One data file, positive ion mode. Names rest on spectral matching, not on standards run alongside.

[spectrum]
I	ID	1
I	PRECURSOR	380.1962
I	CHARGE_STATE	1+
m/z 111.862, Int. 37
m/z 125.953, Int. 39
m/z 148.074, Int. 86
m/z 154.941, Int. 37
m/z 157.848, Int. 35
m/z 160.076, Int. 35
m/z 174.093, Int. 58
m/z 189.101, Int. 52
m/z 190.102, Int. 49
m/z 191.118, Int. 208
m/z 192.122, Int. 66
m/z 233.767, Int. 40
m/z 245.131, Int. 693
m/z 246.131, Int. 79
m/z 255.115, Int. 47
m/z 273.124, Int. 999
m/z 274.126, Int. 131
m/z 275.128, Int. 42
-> Likely formula C22H25N3O3 ([M+H]+, ion C22H26N3O3+). Class: Lupin alkaloids. Confidence 0.94. RT 216 s.
Fragment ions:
  148.074 C4H10N3O3+
  174.093 C11H12NO+
  189.101 C11H13N2O+
  191.118 C11H15N2O+
  246.131 C18H16N+
  273.124 C15H17N2O3+
Structure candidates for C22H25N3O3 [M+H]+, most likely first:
  O=C(CCC(=O)N1CC2CC(C1)c1cccc(=O)n1C2)NCc1ccccc1 0.11
  something else 0.89

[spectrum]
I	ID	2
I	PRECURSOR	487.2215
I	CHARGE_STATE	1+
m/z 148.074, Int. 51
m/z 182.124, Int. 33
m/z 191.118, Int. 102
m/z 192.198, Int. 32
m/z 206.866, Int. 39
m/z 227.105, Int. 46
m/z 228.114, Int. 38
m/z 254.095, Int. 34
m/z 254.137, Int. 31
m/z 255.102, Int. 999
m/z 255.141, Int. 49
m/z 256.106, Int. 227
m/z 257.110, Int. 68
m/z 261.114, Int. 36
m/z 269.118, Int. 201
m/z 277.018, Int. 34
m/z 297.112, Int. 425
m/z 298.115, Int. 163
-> Level 3: C29H30N2O5 | [M+H]+ | Cc1oc2c(C)c3oc(=O)c(CCC(=O)N4CC5CC(C4)c4cccc(=O)n4C5)c(C)c3cc2c1C or isomer. Compound class: Phenylpropanoids and polyketides > Coumarins and derivatives. RT 291 s.
Fragment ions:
  191.118 C11H15N2O+
  255.102 C16H15O3+
  269.118 C17H17O3+
  297.112 C18H17O4+

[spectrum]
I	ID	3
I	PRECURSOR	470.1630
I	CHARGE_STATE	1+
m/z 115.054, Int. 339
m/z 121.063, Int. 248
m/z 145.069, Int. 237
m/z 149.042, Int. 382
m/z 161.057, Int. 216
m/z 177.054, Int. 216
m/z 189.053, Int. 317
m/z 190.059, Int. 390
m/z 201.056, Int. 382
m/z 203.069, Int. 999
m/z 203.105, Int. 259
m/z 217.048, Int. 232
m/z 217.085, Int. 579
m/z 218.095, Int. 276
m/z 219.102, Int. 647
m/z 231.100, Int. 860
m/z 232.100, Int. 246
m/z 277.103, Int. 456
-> [M+H]+ of C25H27NO6S; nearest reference CCCc1cc(=O)oc2cc(C)cc(OCC(=O)NC(CSCc3ccccc3)C(=O)O)c12, or a close isomer. RT 322 s.
Fragment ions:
  115.054 C9H7+
  149.042 C9H9S+
  177.054 C10H9O3+
  189.053 C11H9O3+
  203.069 C12H11O3+
  203.105 C13H15O2+
  217.085 C13H13O3+
  219.102 C13H15O3+
  231.100 C14H15O3+

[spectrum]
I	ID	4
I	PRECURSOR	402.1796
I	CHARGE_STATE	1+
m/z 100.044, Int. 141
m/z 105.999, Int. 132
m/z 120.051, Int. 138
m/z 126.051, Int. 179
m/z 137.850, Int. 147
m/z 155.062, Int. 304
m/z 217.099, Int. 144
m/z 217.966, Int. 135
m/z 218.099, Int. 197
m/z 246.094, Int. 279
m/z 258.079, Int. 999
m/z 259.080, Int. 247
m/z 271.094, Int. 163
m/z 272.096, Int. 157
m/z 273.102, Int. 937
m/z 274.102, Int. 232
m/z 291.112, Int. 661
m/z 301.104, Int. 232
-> Level 3: C24H23N3O3 | [M+H]+ | COc1ccccc1-c1nc(C(=O)NCC2CCCO2)cc2c1[nH]c1ccccc12 or isomer. Class: Alkaloids and derivatives > Harmala alkaloids. RT 326 s.
Fragment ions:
  155.062 C10H7N2+
  218.099 C16H12N+
  246.094 C17H12NO+
  273.102 C18H13N2O+
  291.112 C18H15N2O2+

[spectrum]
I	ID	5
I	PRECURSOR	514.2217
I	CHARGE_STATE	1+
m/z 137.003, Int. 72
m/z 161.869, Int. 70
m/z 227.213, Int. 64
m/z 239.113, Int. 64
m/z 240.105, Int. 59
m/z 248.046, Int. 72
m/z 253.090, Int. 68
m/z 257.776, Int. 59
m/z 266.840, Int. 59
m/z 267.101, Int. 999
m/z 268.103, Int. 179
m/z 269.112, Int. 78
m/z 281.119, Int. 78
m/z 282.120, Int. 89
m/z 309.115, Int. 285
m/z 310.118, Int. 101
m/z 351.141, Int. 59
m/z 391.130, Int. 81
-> Composition C31H32NO6+; not identified further. Confidence 0.98. RT 347 s.
Fragment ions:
  240.105 C15H14NO2+
  267.101 C17H15O3+
  281.119 C18H17O3+
  309.115 C19H17O4+
  351.141 C25H19O2+

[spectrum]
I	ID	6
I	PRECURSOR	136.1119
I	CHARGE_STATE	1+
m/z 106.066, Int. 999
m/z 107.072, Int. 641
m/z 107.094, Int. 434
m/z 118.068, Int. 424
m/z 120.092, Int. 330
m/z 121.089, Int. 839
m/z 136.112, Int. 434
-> Composition C9H14N+; not identified further. Confidence 0.99. RT 547 s.
Fragment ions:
  106.066 C7H8N+
  136.112 precursor

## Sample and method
Acquired on: maXis
Preparation in this study: Compounds diluted from 10 mM DMSO stock to 10 µM in methanol; Kinetex C18 column, 7 min water-acetonitrile gradient with 0.1% formic acid; maXis qTOF, positive ESI, data-dependent MS/MS.
Study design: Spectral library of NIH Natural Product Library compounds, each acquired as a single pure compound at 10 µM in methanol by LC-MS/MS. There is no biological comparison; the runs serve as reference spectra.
Material: natural product library compound MLS001075531
Run type: standard
Method: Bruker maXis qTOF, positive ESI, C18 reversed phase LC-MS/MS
Project: NIH Natural Products Library
